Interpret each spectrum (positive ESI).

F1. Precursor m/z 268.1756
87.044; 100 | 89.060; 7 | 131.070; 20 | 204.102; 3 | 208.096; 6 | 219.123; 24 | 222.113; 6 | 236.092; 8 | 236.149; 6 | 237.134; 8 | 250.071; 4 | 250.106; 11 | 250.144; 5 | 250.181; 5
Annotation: Ion C11H26NO6+, likely [M+NH4]+ of C11H22O6; structure open. (p = 0.94). Retention time: 3.6 min.
Peak formulas, by exact mass: m/z 87.044 C4H7O2+ | m/z 89.060 C4H9O2+ | m/z 131.070 C6H11O3+ | m/z 219.123 C10H19O5+ (loss of CH7NO) | m/z 236.149 C10H22NO5+ (loss of CH4O) | m/z 237.134 C10H21O6+ (loss of CH5N)
Structure candidates for C11H22O6 [M+NH4]+, most likely first: 0.12 methyl 3-[2-[2-(2-methoxyethoxy)ethoxy]ethoxy]propanoate, COCCOCCOCCOCCC(=O)OC | 0.88 none of these

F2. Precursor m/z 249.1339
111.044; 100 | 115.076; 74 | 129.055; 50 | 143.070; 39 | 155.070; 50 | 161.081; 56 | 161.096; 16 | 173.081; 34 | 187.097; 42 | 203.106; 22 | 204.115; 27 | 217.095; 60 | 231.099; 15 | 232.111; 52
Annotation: Ion C11H21O6+, likely [M+H]+ of C11H20O6; structure open. (p = 0.96). Retention time: 4.8 min.
Peak formulas, by exact mass: m/z 111.044 C6H7O2+ | m/z 115.076 C6H11O2+ | m/z 129.055 C6H9O3+ | m/z 143.070 C7H11O3+ | m/z 155.070 C8H11O3+ (loss of C3H10O3) | m/z 161.081 C7H13O4+ (loss of C4H8O2) | m/z 173.081 C8H13O4+ (loss of C3H8O2) | m/z 187.097 C9H15O4+ (loss of C2H6O2)

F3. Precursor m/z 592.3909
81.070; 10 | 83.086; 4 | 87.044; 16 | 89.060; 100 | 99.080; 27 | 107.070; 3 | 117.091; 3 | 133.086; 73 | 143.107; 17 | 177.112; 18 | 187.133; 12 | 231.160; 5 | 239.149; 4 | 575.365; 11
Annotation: Ion C26H58NO13+, likely [M+NH4]+ of C26H54O13; structure open. Class: Organooxygen compounds. (p = 0.99). Retention time: 5.4 min.
Peak formulas, by exact mass: m/z 81.070 C6H9+ | m/z 87.044 C4H7O2+ | m/z 89.060 C4H9O2+ | m/z 99.080 C6H11O+ | m/z 133.086 C6H13O3+ | m/z 143.107 C8H15O2+ | m/z 177.112 C8H17O4+ | m/z 187.133 C10H19O3+ | m/z 231.160 C12H23O4+ | m/z 239.149 C10H23O6+ | m/z 575.365 C26H55O13+ (loss of NH3)

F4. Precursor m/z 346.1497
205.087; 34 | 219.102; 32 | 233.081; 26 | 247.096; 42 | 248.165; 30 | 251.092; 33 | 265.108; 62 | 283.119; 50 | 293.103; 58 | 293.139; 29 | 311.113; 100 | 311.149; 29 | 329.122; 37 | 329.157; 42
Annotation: Ion C15H24NO8+, likely [M+NH4]+ of C15H20O8; structure open. (p = 0.96). Retention time: 3.7 min.
Peak formulas, by exact mass: m/z 205.087 C12H13O3+ | m/z 219.102 C13H15O3+ | m/z 233.081 C13H13O4+ | m/z 247.096 C14H15O4+ (loss of CH9NO4) | m/z 251.092 C13H15O5+ (loss of C2H9NO3) | m/z 265.108 C14H17O5+ (loss of CH7NO3) | m/z 283.119 C14H19O6+ (loss of CH5NO2) | m/z 293.103 C15H17O6+ (loss of 2 H2O + NH3) | m/z 311.113 C15H19O7+ (loss of H2O + NH3) | m/z 329.122 C15H21O8+ (loss of NH3)

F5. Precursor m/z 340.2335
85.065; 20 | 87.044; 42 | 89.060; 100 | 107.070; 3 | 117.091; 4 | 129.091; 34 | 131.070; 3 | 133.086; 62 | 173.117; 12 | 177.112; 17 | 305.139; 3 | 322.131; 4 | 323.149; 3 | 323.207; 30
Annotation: Ion C15H34NO7+, likely [M+NH4]+ of C15H30O7; structure open. (p = 0.99). Retention time: 4.8 min.
Peak formulas, by exact mass: m/z 85.065 C5H9O+ | m/z 87.044 C4H7O2+ | m/z 89.060 C4H9O2+ | m/z 129.091 C7H13O2+ | m/z 133.086 C6H13O3+ | m/z 173.117 C9H17O3+ | m/z 177.112 C8H17O4+ | m/z 323.207 C15H31O7+ (loss of NH3)
Structure candidates for C15H30O7 [M+NH4]+, most likely first: 0.43 C=CCOCCOCCOCCOCCOCCOCCO | 0.04 C=C(C)OCCOCCOCCOCCOCCOCCO | 0.53 none of these

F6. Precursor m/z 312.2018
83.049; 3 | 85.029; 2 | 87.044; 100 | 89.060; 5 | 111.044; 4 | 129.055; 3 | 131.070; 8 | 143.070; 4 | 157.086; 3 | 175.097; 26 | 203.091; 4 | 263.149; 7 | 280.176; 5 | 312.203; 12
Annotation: Ion C13H30NO7+, likely [M+NH4]+ of C13H26O7; structure open. Class: Organooxygen compounds. (p = 0.97). Retention time: 4.0 min.
Peak formulas, by exact mass: m/z 87.044 C4H7O2+ | m/z 89.060 C4H9O2+ | m/z 131.070 C6H11O3+ | m/z 263.149 C12H23O6+ (loss of CH7NO) | m/z 280.176 C12H26NO6+ (loss of CH4O) | m/z 312.203 C13H30NO7+ (precursor)
Structure candidates for C13H26O7 [M+NH4]+, most likely first: 0.18 COCCOCCOCCOCCOCCOC(C)=O | 0.07 2-methoxy-1,4,7,10,13,16-hexaoxacyclooctadecane, COC1COCCOCCOCCOCCOCCO1 | 0.03 COCCOCCOCCOCCOCCOCC=O | 0.72 none of these

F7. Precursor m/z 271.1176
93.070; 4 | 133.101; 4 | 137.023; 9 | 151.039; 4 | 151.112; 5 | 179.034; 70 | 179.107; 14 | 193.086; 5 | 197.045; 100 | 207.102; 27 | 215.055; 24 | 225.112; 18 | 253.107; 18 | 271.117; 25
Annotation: Composition C13H19O6+; not identified further. (p = 0.99). Retention time: 4.7 min.
Peak formulas, by exact mass: m/z 137.023 C7H5O3+ | m/z 151.039 C8H7O3+ | m/z 151.112 C10H15O+ | m/z 179.107 C11H15O2+ (loss of C2H4O4) | m/z 193.086 C11H13O3+ (loss of C2H6O3) | m/z 197.045 C9H9O5+ (loss of C4H10O) | m/z 207.102 C12H15O3+ (loss of CH2O2 + H2O) | m/z 215.055 C9H11O6+ (loss of C4H8) | m/z 225.112 C12H17O4+ (loss of CH2O2) | m/z 253.107 C13H17O5+ (loss of H2O) | m/z 271.117 C13H19O6+ (precursor)

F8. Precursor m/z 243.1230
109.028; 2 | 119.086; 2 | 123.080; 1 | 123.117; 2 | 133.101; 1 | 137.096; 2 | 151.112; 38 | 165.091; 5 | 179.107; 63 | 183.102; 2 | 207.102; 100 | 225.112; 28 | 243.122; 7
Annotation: Ion C12H19O5+, likely [M+H]+ of C12H18O5; structure open. (p = 0.92). Retention time: 4.2 min.
Peak formulas, by exact mass: m/z 151.112 C10H15O+ (loss of C2H4O4) | m/z 165.091 C10H13O2+ (loss of C2H6O3) | m/z 179.107 C11H15O2+ (loss of CH2O2 + H2O) | m/z 207.102 C12H15O3+ (loss of 2 H2O) | m/z 225.112 C12H17O4+ (loss of H2O) | m/z 243.122 C12H19O5+ (precursor)

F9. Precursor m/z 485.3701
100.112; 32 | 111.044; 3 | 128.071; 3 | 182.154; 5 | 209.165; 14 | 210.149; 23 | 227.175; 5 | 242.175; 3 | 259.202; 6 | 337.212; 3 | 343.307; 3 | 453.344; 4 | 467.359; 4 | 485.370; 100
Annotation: Ion C25H49N4O5+, likely [M+H]+ of C25H48N4O5; structure open. Class: Carboxylic acids and derivatives. (p = 0.99). Retention time: 4.6 min.
Peak formulas, by exact mass: m/z 100.112 C6H14N+ | m/z 111.044 C6H7O2+ | m/z 128.071 C6H10NO2+ | m/z 182.154 C11H20NO+ | m/z 209.165 C12H21N2O+ | m/z 210.149 C12H20NO2+ | m/z 227.175 C12H23N2O2+ | m/z 242.175 C13H24NO3+ | m/z 259.202 C13H27N2O3+ | m/z 343.307 C18H39N4O2+ | m/z 453.344 C24H45N4O4+ (loss of CH4O) | m/z 467.359 C25H47N4O4+ (loss of H2O) | m/z 485.370 C25H49N4O5+ (precursor)

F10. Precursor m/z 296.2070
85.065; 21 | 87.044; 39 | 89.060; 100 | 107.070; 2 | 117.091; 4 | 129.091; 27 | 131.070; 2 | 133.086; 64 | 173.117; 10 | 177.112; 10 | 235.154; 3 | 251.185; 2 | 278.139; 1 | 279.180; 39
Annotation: Ion C13H30NO6+, likely [M+NH4]+ of C13H26O6; structure open. (p = 0.98). Retention time: 4.5 min.
Peak formulas, by exact mass: m/z 85.065 C5H9O+ | m/z 87.044 C4H7O2+ | m/z 89.060 C4H9O2+ | m/z 117.091 C6H13O2+ | m/z 129.091 C7H13O2+ | m/z 133.086 C6H13O3+ | m/z 177.112 C8H17O4+ | m/z 279.180 C13H27O6+ (loss of NH3)
Structure candidates for C13H26O6 [M+NH4]+, most likely first: 0.49 C=CCOCCOCCOCCOCCOCCO | 0.51 none of these

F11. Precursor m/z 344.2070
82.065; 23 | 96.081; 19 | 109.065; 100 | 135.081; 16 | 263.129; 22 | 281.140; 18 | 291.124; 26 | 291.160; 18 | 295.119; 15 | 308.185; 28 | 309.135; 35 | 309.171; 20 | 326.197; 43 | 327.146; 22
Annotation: Composition C17H30NO6+; not identified further. (p = 0.97). Retention time: 5.4 min.
Peak formulas, by exact mass: m/z 82.065 C5H8N+ | m/z 96.081 C6H10N+ | m/z 109.065 C7H9O+ | m/z 135.081 C9H11O+ | m/z 308.185 C17H26NO4+ (loss of 2 H2O) | m/z 326.197 C17H28NO5+ (loss of H2O)

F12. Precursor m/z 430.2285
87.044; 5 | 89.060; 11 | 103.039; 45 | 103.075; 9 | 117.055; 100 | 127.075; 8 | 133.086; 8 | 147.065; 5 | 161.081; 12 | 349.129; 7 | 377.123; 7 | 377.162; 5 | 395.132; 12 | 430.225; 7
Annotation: Ion C17H36NO11+, likely [M+NH4]+ of C17H32O11; structure open. Class: Carboxylic acids and derivatives. (p = 0.99). Retention time: 4.5 min.
Peak formulas, by exact mass: m/z 87.044 C4H7O2+ | m/z 89.060 C4H9O2+ | m/z 103.039 C4H7O3+ | m/z 103.075 C5H11O2+ | m/z 117.055 C5H9O3+ | m/z 127.075 C7H11O2+ | m/z 133.086 C6H13O3+ | m/z 147.065 C6H11O4+ | m/z 161.081 C7H13O4+ | m/z 430.225 C17H36NO11+ (precursor)
Structure candidates for C17H32O11 [M+NH4]+, most likely first: 0.44 COC(=O)COCCOCCOCCOCCOCCOCCOCC(=O)O | 0.56 none of these

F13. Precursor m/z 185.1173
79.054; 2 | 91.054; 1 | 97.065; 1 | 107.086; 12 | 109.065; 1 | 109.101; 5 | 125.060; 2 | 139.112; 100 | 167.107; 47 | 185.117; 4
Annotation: Ion C10H17O3+, likely [M+H]+ of C10H16O3; structure open. (p = 0.87). Retention time: 5.4 min.
Peak formulas, by exact mass: m/z 107.086 C8H11+ (loss of C2H6O3) | m/z 109.101 C8H13+ (loss of C2H4O3) | m/z 139.112 C9H15O+ (loss of CH2O2) | m/z 167.107 C10H15O2+ (loss of H2O) | m/z 185.117 C10H17O3+ (precursor)

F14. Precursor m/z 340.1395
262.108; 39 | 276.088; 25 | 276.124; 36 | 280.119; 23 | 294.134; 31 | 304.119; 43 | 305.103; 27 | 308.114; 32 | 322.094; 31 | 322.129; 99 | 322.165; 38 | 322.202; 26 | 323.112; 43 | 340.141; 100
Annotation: Composition C16H22NO7+; not identified further. (p = 1.00). Retention time: 3.6 min.
Peak formulas, by exact mass: m/z 262.108 C14H16NO4+ (loss of C2H6O3) | m/z 276.124 C15H18NO4+ (loss of CH2O2 + H2O) | m/z 280.119 C14H18NO5+ (loss of C2H4O2) | m/z 294.134 C15H20NO5+ (loss of CH2O2) | m/z 322.129 C16H20NO6+ (loss of H2O) | m/z 340.141 C16H22NO7+ (precursor)

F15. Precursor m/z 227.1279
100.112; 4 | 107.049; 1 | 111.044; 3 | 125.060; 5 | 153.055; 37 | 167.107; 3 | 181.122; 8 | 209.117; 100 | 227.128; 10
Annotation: Composition C12H19O4+; not identified further. This ion alone may not settle the call. (p = 0.98). Retention time: 5.5 min.
Peak formulas, by exact mass: m/z 125.060 C7H9O2+ | m/z 153.055 C8H9O3+ (loss of C4H10O) | m/z 181.122 C11H17O2+ (loss of CH2O2) | m/z 209.117 C12H17O3+ (loss of H2O) | m/z 227.128 C12H19O4+ (precursor)

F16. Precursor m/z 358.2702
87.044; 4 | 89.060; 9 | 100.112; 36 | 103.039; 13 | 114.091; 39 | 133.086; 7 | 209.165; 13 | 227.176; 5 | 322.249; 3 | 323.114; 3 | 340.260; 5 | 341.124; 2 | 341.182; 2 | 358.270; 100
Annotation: Ion C18H36N3O4+, likely [M+H]+ of C18H35N3O4; structure open. Class: Fatty Acyls. (p = 0.94). Retention time: 3.3 min.
Peak formulas, by exact mass: m/z 87.044 C4H7O2+ | m/z 100.112 C6H14N+ | m/z 103.039 C4H7O3+ | m/z 114.091 C6H12NO+ | m/z 209.165 C12H21N2O+ | m/z 227.176 C12H23N2O2+ | m/z 322.249 C18H32N3O2+ (loss of 2 H2O) | m/z 340.260 C18H34N3O3+ (loss of H2O) | m/z 358.270 C18H36N3O4+ (precursor)
Structure candidates for C18H35N3O4 [M+H]+, most likely first: 0.06 6-[6-(6-aminohexanoylamino)hexanoylamino]hexanoic acid, NCCCCCC(=O)NCCCCCC(=O)NCCCCCC(=O)O | 0.05 NCCCCCCNC(=O)CCCCC(=O)NCCCCCC(=O)O (in silico) | 0.89 none of these

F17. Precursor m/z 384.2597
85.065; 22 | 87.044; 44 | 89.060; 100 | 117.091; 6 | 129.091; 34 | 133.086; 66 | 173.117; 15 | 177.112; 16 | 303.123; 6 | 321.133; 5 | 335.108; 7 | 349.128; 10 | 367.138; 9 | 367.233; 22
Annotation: Ion C17H38NO8+, likely [M+NH4]+ of C17H34O8; structure open. Class: Organooxygen compounds. (p = 1.00). Retention time: 5.1 min.
Peak formulas, by exact mass: m/z 85.065 C5H9O+ | m/z 87.044 C4H7O2+ | m/z 89.060 C4H9O2+ | m/z 117.091 C6H13O2+ | m/z 129.091 C7H13O2+ | m/z 133.086 C6H13O3+ | m/z 173.117 C9H17O3+ | m/z 177.112 C8H17O4+ | m/z 367.233 C17H35O8+ (loss of NH3)
Structure candidates for C17H34O8 [M+NH4]+, most likely first: 0.45 C=CCOCCOCCOCCOCCOCCOCCOCCO | 0.03 C=C(C)OCCOCCOCCOCCOCCOCCOCCO | 0.52 none of these

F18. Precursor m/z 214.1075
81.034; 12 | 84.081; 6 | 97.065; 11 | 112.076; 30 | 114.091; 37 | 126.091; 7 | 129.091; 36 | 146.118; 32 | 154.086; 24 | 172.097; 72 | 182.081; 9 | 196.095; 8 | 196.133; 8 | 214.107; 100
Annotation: Composition C10H16NO4+; not identified further. (p = 1.00). Retention time: 4.0 min.
Peak formulas, by exact mass: m/z 81.034 C5H5O+ | m/z 84.081 C5H10N+ | m/z 97.065 C6H9O+ | m/z 112.076 C6H10NO+ | m/z 114.091 C6H12NO+ | m/z 126.091 C7H12NO+ (loss of C3H4O3) | m/z 129.091 C7H13O2+ (loss of C3H3NO2) | m/z 154.086 C8H12NO2+ (loss of C2H4O2) | m/z 172.097 C8H14NO3+ (loss of C2H2O) | m/z 182.081 C9H12NO3+ (loss of CH4O) | m/z 214.107 C10H16NO4+ (precursor)

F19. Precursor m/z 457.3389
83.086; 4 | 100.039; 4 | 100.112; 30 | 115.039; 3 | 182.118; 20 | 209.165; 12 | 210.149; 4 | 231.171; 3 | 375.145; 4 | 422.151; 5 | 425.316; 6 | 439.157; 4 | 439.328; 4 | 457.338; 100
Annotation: Ion C23H45N4O5+, likely [M+H]+ of C23H44N4O5; structure open. Class: Carboxylic acids and derivatives. (p = 0.91). Retention time: 4.0 min.
Peak formulas, by exact mass: m/z 83.086 C6H11+ | m/z 100.039 C4H6NO2+ | m/z 100.112 C6H14N+ | m/z 115.039 C5H7O3+ | m/z 182.118 C10H16NO2+ | m/z 209.165 C12H21N2O+ | m/z 210.149 C12H20NO2+ | m/z 231.171 C11H23N2O3+ | m/z 439.328 C23H43N4O4+ (loss of H2O) | m/z 457.338 C23H45N4O5+ (precursor)
Structure candidates for C23H44N4O5 [M+H]+, most likely first: 0.16 COC(=O)CCC(=O)NCCCCCCNC(=O)CCCCC(=O)NCCCCCCN (in silico) | 0.84 none of these

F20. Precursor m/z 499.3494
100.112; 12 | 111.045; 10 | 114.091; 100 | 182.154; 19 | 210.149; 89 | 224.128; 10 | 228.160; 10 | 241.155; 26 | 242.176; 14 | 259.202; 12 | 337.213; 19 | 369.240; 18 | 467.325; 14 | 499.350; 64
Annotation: Ion C25H47N4O6+, likely [M+H]+ of C25H46N4O6; structure open. Class: Fatty Acyls. (p = 0.98). Retention time: 5.2 min.
Peak formulas, by exact mass: m/z 100.112 C6H14N+ | m/z 111.045 C6H7O2+ | m/z 114.091 C6H12NO+ | m/z 182.154 C11H20NO+ | m/z 210.149 C12H20NO2+ | m/z 224.128 C12H18NO3+ | m/z 228.160 C12H22NO3+ | m/z 241.155 C12H21N2O3+ | m/z 242.176 C13H24NO3+ | m/z 259.202 C13H27N2O3+ | m/z 337.213 C18H29N2O4+ | m/z 369.240 C19H33N2O5+ | m/z 499.350 C25H47N4O6+ (precursor)

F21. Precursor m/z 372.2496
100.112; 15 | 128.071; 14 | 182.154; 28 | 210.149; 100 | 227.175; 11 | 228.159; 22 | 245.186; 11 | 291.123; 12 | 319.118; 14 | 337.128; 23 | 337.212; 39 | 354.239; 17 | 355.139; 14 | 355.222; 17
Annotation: Ion C18H34N3O5+, likely [M+H]+ of C18H33N3O5; structure open. (p = 0.83). Retention time: 4.0 min.
Peak formulas, by exact mass: m/z 100.112 C6H14N+ | m/z 128.071 C6H10NO2+ | m/z 182.154 C11H20NO+ | m/z 210.149 C12H20NO2+ | m/z 227.175 C12H23N2O2+ | m/z 228.159 C12H22NO3+ | m/z 245.186 C12H25N2O3+ | m/z 337.212 C18H29N2O4+ (loss of H2O + NH3) | m/z 354.239 C18H32N3O4+ (loss of H2O) | m/z 355.222 C18H31N2O5+ (loss of NH3)

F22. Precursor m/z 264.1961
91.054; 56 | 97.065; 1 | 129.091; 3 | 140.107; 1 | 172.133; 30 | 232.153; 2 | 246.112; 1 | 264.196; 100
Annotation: Composition C16H26NO2+; not identified further. (p = 1.00). Retention time: 4.8 min.
Peak formulas, by exact mass: m/z 91.054 C7H7+ | m/z 129.091 C7H13O2+ | m/z 172.133 C9H18NO2+ (loss of C7H8) | m/z 264.196 C16H26NO2+ (precursor)

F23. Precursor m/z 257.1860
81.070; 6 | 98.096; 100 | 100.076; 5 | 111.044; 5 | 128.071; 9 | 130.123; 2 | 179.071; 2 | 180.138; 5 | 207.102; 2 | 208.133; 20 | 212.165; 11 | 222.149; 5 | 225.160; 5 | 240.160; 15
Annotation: Ion C13H25N2O3+, likely [M+H]+ of C13H24N2O3; structure open. (p = 0.89). Retention time: 4.4 min.
Peak formulas, by exact mass: m/z 81.070 C6H9+ | m/z 98.096 C6H12N+ | m/z 100.076 C5H10NO+ | m/z 111.044 C6H7O2+ | m/z 128.071 C6H10NO2+ | m/z 180.138 C11H18NO+ (loss of C2H7NO2) | m/z 208.133 C12H18NO2+ (loss of CH7NO) | m/z 212.165 C12H22NO2+ (loss of CH3NO) | m/z 222.149 C13H20NO2+ (loss of H2O + NH3) | m/z 225.160 C12H21N2O2+ (loss of CH4O) | m/z 240.160 C13H22NO3+ (loss of NH3)

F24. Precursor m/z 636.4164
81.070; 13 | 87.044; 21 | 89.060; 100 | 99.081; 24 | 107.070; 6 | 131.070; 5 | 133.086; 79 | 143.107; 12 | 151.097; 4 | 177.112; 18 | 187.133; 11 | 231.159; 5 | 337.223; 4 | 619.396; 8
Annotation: Ion C28H62NO14+, likely [M+NH4]+ of C28H58O14; structure open. (p = 0.99). Retention time: 5.5 min.
Peak formulas, by exact mass: m/z 81.070 C6H9+ | m/z 87.044 C4H7O2+ | m/z 89.060 C4H9O2+ | m/z 99.081 C6H11O+ | m/z 107.070 C4H11O3+ | m/z 131.070 C6H11O3+ | m/z 133.086 C6H13O3+ | m/z 143.107 C8H15O2+ | m/z 151.097 C6H15O4+ | m/z 177.112 C8H17O4+ | m/z 187.133 C10H19O3+ | m/z 231.159 C12H23O4+

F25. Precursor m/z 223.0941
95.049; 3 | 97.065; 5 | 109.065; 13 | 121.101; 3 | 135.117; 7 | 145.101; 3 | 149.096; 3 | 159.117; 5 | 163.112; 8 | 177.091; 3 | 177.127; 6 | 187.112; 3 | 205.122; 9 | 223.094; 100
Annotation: Ion C10H16NaO4+, likely [M+Na]+ of C10H16O4; structure open. (p = 0.94). Retention time: 4.4 min.
Peak formulas, by exact mass: m/z 95.049 C6H7O+ | m/z 97.065 C6H9O+ | m/z 109.065 C7H9O+ | m/z 121.101 C9H13+ | m/z 149.096 C10H13O+ (loss of H3NaO3) | m/z 223.094 C10H16NaO4+ (precursor)

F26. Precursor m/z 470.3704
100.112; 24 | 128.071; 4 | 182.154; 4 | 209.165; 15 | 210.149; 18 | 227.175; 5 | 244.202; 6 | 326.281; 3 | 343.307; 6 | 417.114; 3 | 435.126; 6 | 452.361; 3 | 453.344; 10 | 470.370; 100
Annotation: Ion C24H48N5O4+, likely [M+H]+ of C24H47N5O4; structure open. (p = 0.96). Retention time: 3.6 min.
Peak formulas, by exact mass: m/z 100.112 C6H14N+ | m/z 128.071 C6H10NO2+ | m/z 182.154 C11H20NO+ | m/z 209.165 C12H21N2O+ | m/z 210.149 C12H20NO2+ | m/z 227.175 C12H23N2O2+ | m/z 244.202 C12H26N3O2+ | m/z 326.281 C18H36N3O2+ | m/z 343.307 C18H39N4O2+ | m/z 453.344 C24H45N4O4+ (loss of NH3) | m/z 470.370 C24H48N5O4+ (precursor)

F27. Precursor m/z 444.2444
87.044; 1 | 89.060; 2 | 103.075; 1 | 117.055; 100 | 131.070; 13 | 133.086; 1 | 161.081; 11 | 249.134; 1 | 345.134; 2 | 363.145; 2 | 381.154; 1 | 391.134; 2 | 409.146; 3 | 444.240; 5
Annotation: Ion C18H38NO11+, likely [M+NH4]+ of C18H34O11; structure open. Class: Carboxylic acids and derivatives. (p = 0.96). Retention time: 5.3 min.
Peak formulas, by exact mass: m/z 117.055 C5H9O3+ | m/z 131.070 C6H11O3+ | m/z 161.081 C7H13O4+ | m/z 444.240 C18H38NO11+ (precursor)
Structure candidates for C18H34O11 [M+NH4]+, most likely first: 0.49 COC(=O)COCCOCCOCCOCCOCCOCCOCC(=O)OC | 0.15 O=C(O)CCOCCOCCOCCOCCOCCOCCOCCC(=O)O | 0.04 COC(=O)CCOCCOCCOCCOCCOCCOCCOCC(=O)O | 0.32 none of these

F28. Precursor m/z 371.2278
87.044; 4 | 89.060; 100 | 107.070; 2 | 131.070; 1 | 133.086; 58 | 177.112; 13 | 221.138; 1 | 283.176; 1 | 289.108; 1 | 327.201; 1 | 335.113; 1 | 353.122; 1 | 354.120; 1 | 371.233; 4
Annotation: [M+H]+ of C16H34O9: Octaethylene glycol, OCCOCCOCCOCCOCCOCCOCCOCCO. Class: Organooxygen compounds. (p = 0.92). Retention time: 3.6 min.
Peak formulas, by exact mass: m/z 87.044 C4H7O2+ | m/z 89.060 C4H9O2+ | m/z 133.086 C6H13O3+ | m/z 177.112 C8H17O4+
Structure candidates for C16H34O9 [M+H]+, most likely first: 0.92 Octaethylene glycol, OCCOCCOCCOCCOCCOCCOCCOCCO | 0.08 none of these

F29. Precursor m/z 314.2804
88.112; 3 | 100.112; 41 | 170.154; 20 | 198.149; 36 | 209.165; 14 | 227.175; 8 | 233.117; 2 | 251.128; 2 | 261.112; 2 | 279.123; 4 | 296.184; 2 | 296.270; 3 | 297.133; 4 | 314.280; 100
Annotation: Ion C17H36N3O2+, likely [M+H]+ of C17H35N3O2; structure open. (p = 0.96). Retention time: 4.6 min.
Peak formulas, by exact mass: m/z 88.112 C5H14N+ | m/z 100.112 C6H14N+ | m/z 170.154 C10H20NO+ | m/z 198.149 C11H20NO2+ | m/z 227.175 C12H23N2O2+ (loss of C5H13N) | m/z 296.270 C17H34N3O+ (loss of H2O) | m/z 314.280 C17H36N3O2+ (precursor)
Structure candidates for C17H35N3O2 [M+H]+, most likely first: 0.20 CCCCCNC(=O)CCCCC(=O)NCCCCCCN (in silico) | 0.80 none of these

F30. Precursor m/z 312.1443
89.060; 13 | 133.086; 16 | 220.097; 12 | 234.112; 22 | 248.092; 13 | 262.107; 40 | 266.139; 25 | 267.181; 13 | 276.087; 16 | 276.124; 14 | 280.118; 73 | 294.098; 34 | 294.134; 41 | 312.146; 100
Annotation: Ion C15H22NO6+, likely [M+H]+ of C15H21NO6; structure open. (p = 0.78). Retention time: 3.6 min.
Peak formulas, by exact mass: m/z 89.060 C4H9O2+ | m/z 133.086 C6H13O3+ | m/z 220.097 C12H14NO3+ (loss of C3H8O3) | m/z 234.112 C13H16NO3+ (loss of C2H6O3) | m/z 248.092 C13H14NO4+ (loss of C2H8O2) | m/z 262.107 C14H16NO4+ (loss of CH6O2) | m/z 266.139 C14H20NO4+ (loss of CH2O2) | m/z 276.124 C15H18NO4+ (loss of 2 H2O) | m/z 280.118 C14H18NO5+ (loss of CH4O) | m/z 294.134 C15H20NO5+ (loss of H2O) | m/z 312.146 C15H22NO6+ (precursor)

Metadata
Source given for the study: environmental samples
Acquired on: Q Exactive
Sample metadata: material: seawater dissolved organic matter extract; extract: PPL solid-phase extraction, methanol eluate; setting: dark incubation experiment
Data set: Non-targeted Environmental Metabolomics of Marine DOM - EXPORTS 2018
